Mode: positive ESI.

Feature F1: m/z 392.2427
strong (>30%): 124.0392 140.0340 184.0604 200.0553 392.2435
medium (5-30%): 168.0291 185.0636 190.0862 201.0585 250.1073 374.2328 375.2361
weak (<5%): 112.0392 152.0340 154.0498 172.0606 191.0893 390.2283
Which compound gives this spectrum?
Best ion formula, uncertain: C22H34NO5+. Estimated probability 0.77. Retention time: 530 s.
Peaks:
  m/z 112.0392 C5H6NO2+
  m/z 124.0392 C6H6NO2+
  m/z 140.0340 C6H6NO3+
  m/z 152.0340 C7H6NO3+
  m/z 154.0498 C7H8NO3+
  m/z 168.0291 C7H6NO4+
  m/z 172.0606 C7H10NO4+
  m/z 184.0604 C8H10NO4+
  m/z 190.0862 C11H12NO2+
  m/z 200.0553 C8H10NO5+ loss of C14H24
  m/z 250.1073 C13H16NO4+ loss of C9H18O
  m/z 374.2328 C22H32NO4+ loss of H2O
  m/z 392.2435 C22H34NO5+ precursor

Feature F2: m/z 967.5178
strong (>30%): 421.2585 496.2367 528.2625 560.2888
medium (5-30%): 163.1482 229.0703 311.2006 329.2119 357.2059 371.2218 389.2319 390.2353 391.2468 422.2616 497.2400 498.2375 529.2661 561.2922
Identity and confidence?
Unknown. Retention time: 510 s.

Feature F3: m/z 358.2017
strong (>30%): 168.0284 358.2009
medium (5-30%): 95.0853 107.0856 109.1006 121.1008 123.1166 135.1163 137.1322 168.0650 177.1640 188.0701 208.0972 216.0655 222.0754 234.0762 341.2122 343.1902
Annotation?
Composition C21H28NO4+; not identified further. Estimated probability 0.99. Retention time: 515 s.
Peaks:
  m/z 95.0853 C7H11+
  m/z 107.0856 C8H11+
  m/z 109.1006 C8H13+
  m/z 121.1008 C9H13+
  m/z 123.1166 C9H15+
  m/z 135.1163 C10H15+
  m/z 168.0284 C7H6NO4+ loss of C14H22
  m/z 168.0650 C8H10NO3+ loss of C13H18O
  m/z 188.0701 C11H10NO2+ loss of C10H18O2
  m/z 208.0972 C11H14NO3+ loss of C10H14O
  m/z 216.0655 C12H10NO3+ loss of C9H18O
  m/z 222.0754 C11H12NO4+ loss of C10H16
  m/z 234.0762 C12H12NO4+ loss of C9H16
  m/z 358.2009 C21H28NO4+ precursor

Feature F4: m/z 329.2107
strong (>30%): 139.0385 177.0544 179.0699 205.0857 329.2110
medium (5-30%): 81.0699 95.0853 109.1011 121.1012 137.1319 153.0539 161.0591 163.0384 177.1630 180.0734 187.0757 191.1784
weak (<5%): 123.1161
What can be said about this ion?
Composition C21H29O3+; not identified further. Estimated probability 0.97. Retention time: 515 s.
Peaks:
  m/z 81.0699 C6H9+
  m/z 95.0853 C7H11+
  m/z 109.1011 C8H13+
  m/z 121.1012 C9H13+
  m/z 123.1161 C9H15+
  m/z 139.0385 C7H7O3+ loss of C14H22
  m/z 153.0539 C8H9O3+ loss of C13H20
  m/z 161.0591 C10H9O2+ loss of C11H20O
  m/z 163.0384 C9H7O3+ loss of C12H22
  m/z 177.0544 C10H9O3+ loss of C11H20
  m/z 179.0699 C10H11O3+ loss of C11H18
  m/z 187.0757 C12H11O2+ loss of C9H18O
  m/z 191.1784 C14H23+ loss of C7H6O3
  m/z 205.0857 C12H13O3+ loss of C9H16
  m/z 329.2110 C21H29O3+ precursor

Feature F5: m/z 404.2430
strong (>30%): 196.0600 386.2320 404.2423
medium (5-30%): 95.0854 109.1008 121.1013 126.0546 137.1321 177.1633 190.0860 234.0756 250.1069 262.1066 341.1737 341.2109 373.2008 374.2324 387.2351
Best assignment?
Ion C23H34NO5+, likely [M+H]+ of C23H33NO5; structure open. Estimated probability 0.96. Retention time: 487 s.
Peaks:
  m/z 95.0854 C7H11+
  m/z 109.1008 C8H13+
  m/z 121.1013 C9H13+
  m/z 126.0546 C6H8NO2+
  m/z 190.0860 C11H12NO2+
  m/z 196.0600 C9H10NO4+
  m/z 234.0756 C12H12NO4+ loss of C11H22O
  m/z 250.1069 C13H16NO4+ loss of C10H18O
  m/z 262.1066 C14H16NO4+ loss of C9H18O
  m/z 341.1737 C21H25O4+ loss of C2H9NO
  m/z 341.2109 C22H29O3+ loss of CH5NO2
  m/z 373.2008 C22H29O5+ loss of CH5N
  m/z 374.2324 C22H32NO4+ loss of CH2O
  m/z 386.2320 C23H32NO4+ loss of H2O
  m/z 404.2423 C23H34NO5+ precursor

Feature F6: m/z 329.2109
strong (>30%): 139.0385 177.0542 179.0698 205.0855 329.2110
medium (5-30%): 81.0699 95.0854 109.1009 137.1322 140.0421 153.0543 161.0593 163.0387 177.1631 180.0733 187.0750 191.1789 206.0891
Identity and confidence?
Composition C21H29O3+; not identified further. Estimated probability 0.97. Retention time: 518 s.
Peaks:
  m/z 81.0699 C6H9+
  m/z 95.0854 C7H11+
  m/z 109.1009 C8H13+
  m/z 139.0385 C7H7O3+ loss of C14H22
  m/z 153.0543 C8H9O3+ loss of C13H20
  m/z 161.0593 C10H9O2+ loss of C11H20O
  m/z 163.0387 C9H7O3+ loss of C12H22
  m/z 177.0542 C10H9O3+ loss of C11H20
  m/z 179.0698 C10H11O3+ loss of C11H18
  m/z 187.0750 C12H11O2+ loss of C9H18O
  m/z 191.1789 C14H23+ loss of C7H6O3
  m/z 205.0855 C12H13O3+ loss of C9H16
  m/z 329.2110 C21H29O3+ precursor

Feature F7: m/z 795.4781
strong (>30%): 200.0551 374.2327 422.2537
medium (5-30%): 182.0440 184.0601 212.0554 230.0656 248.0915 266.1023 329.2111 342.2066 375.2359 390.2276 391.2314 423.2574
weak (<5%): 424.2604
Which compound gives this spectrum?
Unknown. Retention time: 532 s.

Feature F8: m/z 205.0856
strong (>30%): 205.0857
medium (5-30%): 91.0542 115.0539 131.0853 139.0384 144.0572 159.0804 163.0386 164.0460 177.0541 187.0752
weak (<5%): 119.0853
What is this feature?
Composition C12H13O3+; not identified further. Estimated probability 1.00. Retention time: 522 s.
Peaks:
  m/z 91.0542 C7H7+ loss of C5H6O3
  m/z 115.0539 C9H7+ loss of C3H6O3
  m/z 119.0853 C9H11+ loss of C3H2O3
  m/z 131.0853 C10H11+ loss of C2H2O3
  m/z 139.0384 C7H7O3+ loss of C5H6
  m/z 159.0804 C11H11O+ loss of CH2O2
  m/z 163.0386 C9H7O3+ loss of C3H6
  m/z 177.0541 C10H9O3+ loss of C2H4
  m/z 187.0752 C12H11O2+ loss of H2O
  m/z 205.0857 C12H13O3+ precursor

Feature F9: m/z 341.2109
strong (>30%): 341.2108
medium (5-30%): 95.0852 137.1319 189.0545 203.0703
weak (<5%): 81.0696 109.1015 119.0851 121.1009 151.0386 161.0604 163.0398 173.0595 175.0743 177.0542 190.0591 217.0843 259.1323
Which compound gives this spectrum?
Composition C22H29O3+; not identified further. Estimated probability 0.99. Retention time: 485 s.
Peaks:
  m/z 81.0696 C6H9+
  m/z 95.0852 C7H11+
  m/z 109.1015 C8H13+
  m/z 119.0851 C9H11+
  m/z 121.1009 C9H13+
  m/z 151.0386 C8H7O3+ loss of C14H22
  m/z 161.0604 C10H9O2+ loss of C12H20O
  m/z 163.0398 C9H7O3+ loss of C13H22
  m/z 173.0595 C11H9O2+ loss of C11H20O
  m/z 175.0743 C11H11O2+ loss of C11H18O
  m/z 177.0542 C10H9O3+ loss of C12H20
  m/z 189.0545 C11H9O3+ loss of C11H20
  m/z 203.0703 C12H11O3+ loss of C10H18
  m/z 217.0843 C13H13O3+ loss of C9H16
  m/z 259.1323 C16H19O3+ loss of C6H10
  m/z 341.2108 C22H29O3+ precursor
Candidates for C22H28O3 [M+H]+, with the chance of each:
  Piperochromenoic acid, CC(C)=CCCC(C)=CCCC1(C)C=Cc2cc(C(=O)O)ccc2O1 0.06
  CC(C)=CCCC(C)=CCCC1(C)C=Cc2c(O)ccc(C=O)c2O1 0.05
  CC(C)=CCCC(C)=CCCC(C)c1cc2cc3c(cc2o1)OCO3 0.03
  something else 0.86

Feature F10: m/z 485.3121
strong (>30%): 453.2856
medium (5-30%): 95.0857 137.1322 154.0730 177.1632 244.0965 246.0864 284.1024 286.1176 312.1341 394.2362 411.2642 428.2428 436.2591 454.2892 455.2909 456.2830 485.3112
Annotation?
Ion C27H41N4O4+, likely [M+H]+ of C27H40N4O4; structure open. Estimated probability 0.90. Retention time: 513 s.
Peaks:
  m/z 95.0857 C7H11+
  m/z 244.0965 C14H14NO3+
  m/z 246.0864 C12H12N3O3+
  m/z 284.1024 C15H14N3O3+
  m/z 286.1176 C15H16N3O3+ loss of C12H25NO
  m/z 312.1341 C17H18N3O3+ loss of C10H23NO
  m/z 394.2362 C25H32NO3+ loss of C2H9N3O
  m/z 411.2642 C25H35N2O3+ loss of C2H6N2O
  m/z 436.2591 C26H34N3O3+ loss of CH7NO
  m/z 453.2856 C26H37N4O3+ loss of CH4O
  m/z 456.2830 C26H38N3O4+ loss of CH3N
  m/z 485.3112 C27H41N4O4+ precursor

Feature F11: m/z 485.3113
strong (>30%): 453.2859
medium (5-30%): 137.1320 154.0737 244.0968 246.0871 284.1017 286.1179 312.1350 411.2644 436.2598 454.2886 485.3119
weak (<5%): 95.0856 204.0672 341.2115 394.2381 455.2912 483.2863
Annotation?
Ion C27H41N4O4+, likely [M+H]+ of C27H40N4O4; structure open. Estimated probability 0.90. Retention time: 510 s.
Peaks:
  m/z 95.0856 C7H11+
  m/z 244.0968 C14H14NO3+
  m/z 246.0871 C12H12N3O3+
  m/z 284.1017 C15H14N3O3+
  m/z 286.1179 C15H16N3O3+ loss of C12H25NO
  m/z 341.2115 C22H29O3+ loss of C5H12N4O
  m/z 394.2381 C25H32NO3+ loss of C2H9N3O
  m/z 411.2644 C25H35N2O3+ loss of C2H6N2O
  m/z 436.2598 C26H34N3O3+ loss of CH7NO
  m/z 453.2859 C26H37N4O3+ loss of CH4O
  m/z 485.3119 C27H41N4O4+ precursor

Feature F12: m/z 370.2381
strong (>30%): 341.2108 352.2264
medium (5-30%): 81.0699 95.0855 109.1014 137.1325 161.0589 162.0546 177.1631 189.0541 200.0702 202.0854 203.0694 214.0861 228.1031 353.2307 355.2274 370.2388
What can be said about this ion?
Ion C23H32NO3+, likely [M+H]+ of C23H31NO3; structure open. Estimated probability 0.86. Retention time: 490 s.
Peaks:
  m/z 81.0699 C6H9+
  m/z 95.0855 C7H11+
  m/z 109.1014 C8H13+
  m/z 161.0589 C10H9O2+
  m/z 162.0546 C9H8NO2+
  m/z 189.0541 C11H9O3+ loss of C12H23N
  m/z 200.0702 C12H10NO2+ loss of C11H22O
  m/z 202.0854 C12H12NO2+ loss of C11H20O
  m/z 203.0694 C12H11O3+ loss of C11H21N
  m/z 214.0861 C13H12NO2+ loss of C10H20O
  m/z 228.1031 C14H14NO2+ loss of C9H18O
  m/z 341.2108 C22H29O3+ loss of CH3N
  m/z 352.2264 C23H30NO2+ loss of H2O
  m/z 370.2388 C23H32NO3+ precursor

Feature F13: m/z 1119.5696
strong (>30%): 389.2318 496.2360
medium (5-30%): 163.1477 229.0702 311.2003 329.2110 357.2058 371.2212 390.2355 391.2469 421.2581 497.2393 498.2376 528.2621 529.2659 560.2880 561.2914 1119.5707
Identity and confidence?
Not annotated. Retention time: 505 s.

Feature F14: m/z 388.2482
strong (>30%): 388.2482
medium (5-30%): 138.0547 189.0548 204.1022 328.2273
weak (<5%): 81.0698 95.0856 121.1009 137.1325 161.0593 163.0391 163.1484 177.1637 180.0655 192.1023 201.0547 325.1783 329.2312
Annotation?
Composition C23H34NO4+; not identified further. Estimated probability 0.99. Retention time: 479 s.
Peaks:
  m/z 81.0698 C6H9+
  m/z 95.0856 C7H11+
  m/z 121.1009 C9H13+
  m/z 138.0547 C7H8NO2+
  m/z 161.0593 C10H9O2+
  m/z 163.0391 C9H7O3+
  m/z 163.1484 C12H19+
  m/z 180.0655 C9H10NO3+
  m/z 189.0548 C11H9O3+ loss of C12H25NO
  m/z 192.1023 C11H14NO2+ loss of C12H20O2
  m/z 201.0547 C12H9O3+ loss of C11H25NO
  m/z 204.1022 C12H14NO2+ loss of C11H20O2
  m/z 325.1783 C21H25O3+ loss of C2H9NO
  m/z 328.2273 C21H30NO2+ loss of C2H4O2
  m/z 388.2482 C23H34NO4+ precursor

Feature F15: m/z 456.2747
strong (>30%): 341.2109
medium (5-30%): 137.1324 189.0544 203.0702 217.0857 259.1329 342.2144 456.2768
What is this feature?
Composition C27H38NO5+; not identified further. Estimated probability 0.98. Retention time: 483 s.
Peaks:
  m/z 189.0544 C11H9O3+
  m/z 203.0702 C12H11O3+
  m/z 217.0857 C13H13O3+
  m/z 259.1329 C16H19O3+ loss of C11H19NO2
  m/z 341.2109 C22H29O3+ loss of C5H9NO2
  m/z 456.2768 C27H38NO5+ precursor

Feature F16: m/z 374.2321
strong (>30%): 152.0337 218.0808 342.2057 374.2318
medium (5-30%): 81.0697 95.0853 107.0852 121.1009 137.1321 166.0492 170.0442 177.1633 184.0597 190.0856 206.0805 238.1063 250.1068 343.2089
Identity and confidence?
Best ion formula, uncertain: C22H32NO4+. Estimated probability 0.79. Retention time: 528 s.
Peaks:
  m/z 81.0697 C6H9+
  m/z 95.0853 C7H11+
  m/z 107.0852 C8H11+
  m/z 121.1009 C9H13+
  m/z 152.0337 C7H6NO3+
  m/z 166.0492 C8H8NO3+
  m/z 170.0442 C7H8NO4+
  m/z 184.0597 C8H10NO4+ loss of C14H22
  m/z 190.0856 C11H12NO2+ loss of C11H20O2
  m/z 206.0805 C11H12NO3+ loss of C11H20O
  m/z 218.0808 C12H12NO3+ loss of C10H20O
  m/z 238.1063 C12H16NO4+ loss of C10H16
  m/z 250.1068 C13H16NO4+ loss of C9H16
  m/z 342.2057 C21H28NO3+ loss of CH4O
  m/z 374.2318 C22H32NO4+ precursor

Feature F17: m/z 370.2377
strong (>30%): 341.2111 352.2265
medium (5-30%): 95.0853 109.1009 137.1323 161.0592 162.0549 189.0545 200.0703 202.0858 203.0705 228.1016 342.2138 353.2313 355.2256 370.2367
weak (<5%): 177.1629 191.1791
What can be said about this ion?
Ion C23H32NO3+, likely [M+H]+ of C23H31NO3; structure open. Estimated probability 0.86. Retention time: 488 s.
Peaks:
  m/z 95.0853 C7H11+
  m/z 109.1009 C8H13+
  m/z 161.0592 C10H9O2+
  m/z 162.0549 C9H8NO2+
  m/z 189.0545 C11H9O3+ loss of C12H23N
  m/z 191.1791 C14H23+ loss of C9H9NO3
  m/z 200.0703 C12H10NO2+ loss of C11H22O
  m/z 202.0858 C12H12NO2+ loss of C11H20O
  m/z 203.0705 C12H11O3+ loss of C11H21N
  m/z 228.1016 C14H14NO2+ loss of C9H18O
  m/z 341.2111 C22H29O3+ loss of CH3N
  m/z 352.2265 C23H30NO2+ loss of H2O
  m/z 370.2367 C23H32NO3+ precursor

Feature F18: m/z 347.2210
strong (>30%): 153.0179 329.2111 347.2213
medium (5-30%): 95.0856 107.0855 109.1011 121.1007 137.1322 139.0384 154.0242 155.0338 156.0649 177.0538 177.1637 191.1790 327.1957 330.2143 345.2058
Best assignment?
Ion C21H31O4+, likely [M+H]+ of C21H30O4; structure open. Estimated probability 0.92. Retention time: 525 s.
Peaks:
  m/z 95.0856 C7H11+
  m/z 107.0855 C8H11+
  m/z 109.1011 C8H13+
  m/z 121.1007 C9H13+
  m/z 139.0384 C7H7O3+
  m/z 153.0179 C7H5O4+ loss of C14H26
  m/z 155.0338 C7H7O4+ loss of C14H24
  m/z 177.0538 C10H9O3+ loss of C11H22O
  m/z 191.1790 C14H23+ loss of C7H8O4
  m/z 329.2111 C21H29O3+ loss of H2O
  m/z 347.2213 C21H31O4+ precursor
Candidates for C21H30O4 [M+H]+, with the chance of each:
  CC1(C)CCCC2(C)C1CCC1(C)Oc3cc(O)c(O)cc3C(O)C12 0.15
  CC1CCC2C(C)(C)CCCC2(C)C1=Cc1c(O)c(O)cc(O)c1O 0.10
  something else 0.75

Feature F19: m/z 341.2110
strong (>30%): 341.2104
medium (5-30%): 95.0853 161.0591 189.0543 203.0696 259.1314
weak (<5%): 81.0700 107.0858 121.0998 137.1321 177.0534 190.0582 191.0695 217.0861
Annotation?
Composition C22H29O3+; not identified further. Estimated probability 0.99. Retention time: 487 s.
Peaks:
  m/z 81.0700 C6H9+
  m/z 95.0853 C7H11+
  m/z 107.0858 C8H11+
  m/z 121.0998 C9H13+
  m/z 161.0591 C10H9O2+ loss of C12H20O
  m/z 177.0534 C10H9O3+ loss of C12H20
  m/z 189.0543 C11H9O3+ loss of C11H20
  m/z 191.0695 C11H11O3+ loss of C11H18
  m/z 203.0696 C12H11O3+ loss of C10H18
  m/z 217.0861 C13H13O3+ loss of C9H16
  m/z 259.1314 C16H19O3+ loss of C6H10
  m/z 341.2104 C22H29O3+ precursor
Candidates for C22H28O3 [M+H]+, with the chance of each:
  Piperochromenoic acid, CC(C)=CCCC(C)=CCCC1(C)C=Cc2cc(C(=O)O)ccc2O1 0.06
  CC(C)=CCCC(C)=CCCC1(C)C=Cc2c(O)ccc(C=O)c2O1 0.05
  CC(C)=CCCC(C)=CCCC(C)c1cc2cc3c(cc2o1)OCO3 0.03
  something else 0.86

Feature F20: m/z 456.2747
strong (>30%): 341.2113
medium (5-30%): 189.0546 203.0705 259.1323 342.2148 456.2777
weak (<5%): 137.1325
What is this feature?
Composition C27H38NO5+; not identified further. Estimated probability 0.98. Retention time: 481 s.
Peaks:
  m/z 189.0546 C11H9O3+
  m/z 203.0705 C12H11O3+
  m/z 259.1323 C16H19O3+ loss of C11H19NO2
  m/z 341.2113 C22H29O3+ loss of C5H9NO2
  m/z 456.2777 C27H38NO5+ precursor

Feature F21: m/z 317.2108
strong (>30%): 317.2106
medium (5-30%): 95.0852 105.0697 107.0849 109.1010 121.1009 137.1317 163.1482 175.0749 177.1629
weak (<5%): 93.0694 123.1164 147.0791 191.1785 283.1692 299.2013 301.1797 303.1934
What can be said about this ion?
Composition C20H29O3+; not identified further. Estimated probability 1.00. Retention time: 544 s.
Peaks:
  m/z 93.0694 C7H9+
  m/z 95.0852 C7H11+
  m/z 105.0697 C8H9+
  m/z 107.0849 C8H11+
  m/z 109.1010 C8H13+
  m/z 121.1009 C9H13+ loss of C11H16O3
  m/z 123.1164 C9H15+ loss of C11H14O3
  m/z 147.0791 C10H11O+ loss of C10H18O2
  m/z 163.1482 C12H19+ loss of C8H10O3
  m/z 175.0749 C11H11O2+ loss of C9H18O
  m/z 191.1785 C14H23+ loss of C6H6O3
  m/z 283.1692 C19H23O2+ loss of CH6O
  m/z 299.2013 C20H27O2+ loss of H2O
  m/z 301.1797 C19H25O3+ loss of CH4
  m/z 303.1934 C19H27O3+ loss of CH2
  m/z 317.2106 C20H29O3+ precursor

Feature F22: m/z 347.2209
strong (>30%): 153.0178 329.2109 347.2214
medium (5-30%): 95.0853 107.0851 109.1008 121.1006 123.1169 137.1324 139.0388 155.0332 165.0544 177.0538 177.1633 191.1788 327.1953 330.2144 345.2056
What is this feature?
Ion C21H31O4+, likely [M+H]+ of C21H30O4; structure open. Estimated probability 0.92. Retention time: 529 s.
Peaks:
  m/z 95.0853 C7H11+
  m/z 107.0851 C8H11+
  m/z 109.1008 C8H13+
  m/z 121.1006 C9H13+
  m/z 123.1169 C9H15+
  m/z 139.0388 C7H7O3+
  m/z 153.0178 C7H5O4+ loss of C14H26
  m/z 155.0332 C7H7O4+ loss of C14H24
  m/z 165.0544 C9H9O3+ loss of C12H22O
  m/z 177.0538 C10H9O3+ loss of C11H22O
  m/z 191.1788 C14H23+ loss of C7H8O4
  m/z 329.2109 C21H29O3+ loss of H2O
  m/z 347.2214 C21H31O4+ precursor
Candidates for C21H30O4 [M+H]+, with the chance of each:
  CC1(C)CCCC2(C)C1CCC1(C)Oc3cc(O)c(O)cc3C(O)C12 0.24
  CC1CCC2C(C)(C)CCCC2(C)C1=Cc1c(O)c(O)cc(O)c1O 0.15
  something else 0.61

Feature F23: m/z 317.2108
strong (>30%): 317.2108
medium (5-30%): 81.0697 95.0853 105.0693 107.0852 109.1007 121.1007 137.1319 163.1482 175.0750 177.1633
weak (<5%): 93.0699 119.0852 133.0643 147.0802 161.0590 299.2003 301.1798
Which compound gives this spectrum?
Composition C20H29O3+; not identified further. Estimated probability 1.00. Retention time: 545 s.
Peaks:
  m/z 81.0697 C6H9+
  m/z 93.0699 C7H9+
  m/z 95.0853 C7H11+
  m/z 105.0693 C8H9+
  m/z 107.0852 C8H11+
  m/z 109.1007 C8H13+
  m/z 119.0852 C9H11+ loss of C11H18O3
  m/z 121.1007 C9H13+ loss of C11H16O3
  m/z 133.0643 C9H9O+ loss of C11H20O2
  m/z 147.0802 C10H11O+ loss of C10H18O2
  m/z 161.0590 C10H9O2+ loss of C10H20O
  m/z 163.1482 C12H19+ loss of C8H10O3
  m/z 175.0750 C11H11O2+ loss of C9H18O
  m/z 299.2003 C20H27O2+ loss of H2O
  m/z 301.1798 C19H25O3+ loss of CH4
  m/z 317.2108 C20H29O3+ precursor

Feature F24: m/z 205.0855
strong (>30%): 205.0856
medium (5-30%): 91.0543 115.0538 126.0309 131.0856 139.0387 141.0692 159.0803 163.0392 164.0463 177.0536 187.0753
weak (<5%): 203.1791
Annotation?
Composition C12H13O3+; not identified further. Estimated probability 1.00. Retention time: 519 s.
Peaks:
  m/z 91.0543 C7H7+ loss of C5H6O3
  m/z 115.0538 C9H7+ loss of C3H6O3
  m/z 131.0856 C10H11+ loss of C2H2O3
  m/z 139.0387 C7H7O3+ loss of C5H6
  m/z 141.0692 C11H9+ loss of CH2O2 + H2O
  m/z 159.0803 C11H11O+ loss of CH2O2
  m/z 163.0392 C9H7O3+ loss of C3H6
  m/z 177.0536 C10H9O3+ loss of C2H4
  m/z 187.0753 C12H11O2+ loss of H2O
  m/z 205.0856 C12H13O3+ precursor

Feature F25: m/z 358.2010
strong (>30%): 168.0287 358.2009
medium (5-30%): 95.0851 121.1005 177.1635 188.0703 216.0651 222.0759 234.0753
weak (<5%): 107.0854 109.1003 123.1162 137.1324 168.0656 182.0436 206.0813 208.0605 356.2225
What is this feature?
Composition C21H28NO4+; not identified further. Estimated probability 0.99. Retention time: 518 s.
Peaks:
  m/z 95.0851 C7H11+
  m/z 107.0854 C8H11+
  m/z 109.1003 C8H13+
  m/z 121.1005 C9H13+
  m/z 123.1162 C9H15+
  m/z 168.0287 C7H6NO4+ loss of C14H22
  m/z 168.0656 C8H10NO3+ loss of C13H18O
  m/z 182.0436 C8H8NO4+ loss of C13H20
  m/z 188.0703 C11H10NO2+ loss of C10H18O2
  m/z 206.0813 C11H12NO3+ loss of C10H16O
  m/z 208.0605 C10H10NO4+ loss of C11H18
  m/z 216.0651 C12H10NO3+ loss of C9H18O
  m/z 222.0759 C11H12NO4+ loss of C10H16
  m/z 234.0753 C12H12NO4+ loss of C9H16
  m/z 358.2009 C21H28NO4+ precursor

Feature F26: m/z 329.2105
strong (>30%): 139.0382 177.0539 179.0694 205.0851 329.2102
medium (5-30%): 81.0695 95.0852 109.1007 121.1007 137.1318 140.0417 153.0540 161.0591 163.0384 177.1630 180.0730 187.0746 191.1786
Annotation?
Composition C21H29O3+; not identified further. Estimated probability 0.97. Retention time: 548 s.
Peaks:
  m/z 81.0695 C6H9+
  m/z 95.0852 C7H11+
  m/z 109.1007 C8H13+
  m/z 121.1007 C9H13+
  m/z 139.0382 C7H7O3+ loss of C14H22
  m/z 153.0540 C8H9O3+ loss of C13H20
  m/z 161.0591 C10H9O2+ loss of C11H20O
  m/z 163.0384 C9H7O3+ loss of C12H22
  m/z 177.0539 C10H9O3+ loss of C11H20
  m/z 179.0694 C10H11O3+ loss of C11H18
  m/z 187.0746 C12H11O2+ loss of C9H18O
  m/z 191.1786 C14H23+ loss of C7H6O3
  m/z 205.0851 C12H13O3+ loss of C9H16
  m/z 329.2102 C21H29O3+ precursor

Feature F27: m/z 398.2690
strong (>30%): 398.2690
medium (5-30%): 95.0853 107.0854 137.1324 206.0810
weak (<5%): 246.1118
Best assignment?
Composition C25H36NO3+; not identified further. Estimated probability 0.94. Retention time: 491 s.
Peaks:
  m/z 95.0853 C7H11+
  m/z 107.0854 C8H11+
  m/z 206.0810 C11H12NO3+ loss of C14H24
  m/z 246.1118 C14H16NO3+ loss of C11H20
  m/z 398.2690 C25H36NO3+ precursor

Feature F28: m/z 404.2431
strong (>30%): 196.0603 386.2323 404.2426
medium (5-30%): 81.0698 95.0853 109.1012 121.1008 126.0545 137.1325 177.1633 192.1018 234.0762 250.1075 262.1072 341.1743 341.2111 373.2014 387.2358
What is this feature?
Ion C23H34NO5+, likely [M+H]+ of C23H33NO5; structure open. Estimated probability 0.96. Retention time: 489 s.
Peaks:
  m/z 81.0698 C6H9+
  m/z 95.0853 C7H11+
  m/z 109.1012 C8H13+
  m/z 121.1008 C9H13+
  m/z 126.0545 C6H8NO2+
  m/z 192.1018 C11H14NO2+
  m/z 196.0603 C9H10NO4+
  m/z 234.0762 C12H12NO4+ loss of C11H22O
  m/z 250.1075 C13H16NO4+ loss of C10H18O
  m/z 262.1072 C14H16NO4+ loss of C9H18O
  m/z 341.1743 C21H25O4+ loss of C2H9NO
  m/z 341.2111 C22H29O3+ loss of CH5NO2
  m/z 373.2014 C22H29O5+ loss of CH5N
  m/z 386.2323 C23H32NO4+ loss of H2O
  m/z 404.2426 C23H34NO5+ precursor

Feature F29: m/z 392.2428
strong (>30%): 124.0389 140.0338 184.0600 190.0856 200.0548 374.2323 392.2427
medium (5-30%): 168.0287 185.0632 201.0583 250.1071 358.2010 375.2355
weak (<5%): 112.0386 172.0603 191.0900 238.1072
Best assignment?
Best ion formula, uncertain: C22H34NO5+. Estimated probability 0.77. Retention time: 529 s.
Peaks:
  m/z 112.0386 C5H6NO2+
  m/z 124.0389 C6H6NO2+
  m/z 140.0338 C6H6NO3+
  m/z 168.0287 C7H6NO4+
  m/z 172.0603 C7H10NO4+
  m/z 184.0600 C8H10NO4+
  m/z 190.0856 C11H12NO2+
  m/z 200.0548 C8H10NO5+ loss of C14H24
  m/z 238.1072 C12H16NO4+ loss of C10H18O
  m/z 250.1071 C13H16NO4+ loss of C9H18O
  m/z 358.2010 C21H28NO4+ loss of CH6O
  m/z 374.2323 C22H32NO4+ loss of H2O
  m/z 392.2427 C22H34NO5+ precursor

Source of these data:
Organism: Ircinia (sponge)
Preparation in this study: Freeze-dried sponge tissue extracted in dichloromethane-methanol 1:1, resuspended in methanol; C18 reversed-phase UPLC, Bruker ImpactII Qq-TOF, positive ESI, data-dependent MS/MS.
Setting: Solomon Islands
Extract: dichloromethane-methanol (1:1)
Material: frozen sponge tissue
Method: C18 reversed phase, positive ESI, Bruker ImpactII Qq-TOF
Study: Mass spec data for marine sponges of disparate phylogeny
Keywords: Marine sponge, Natural products
Repository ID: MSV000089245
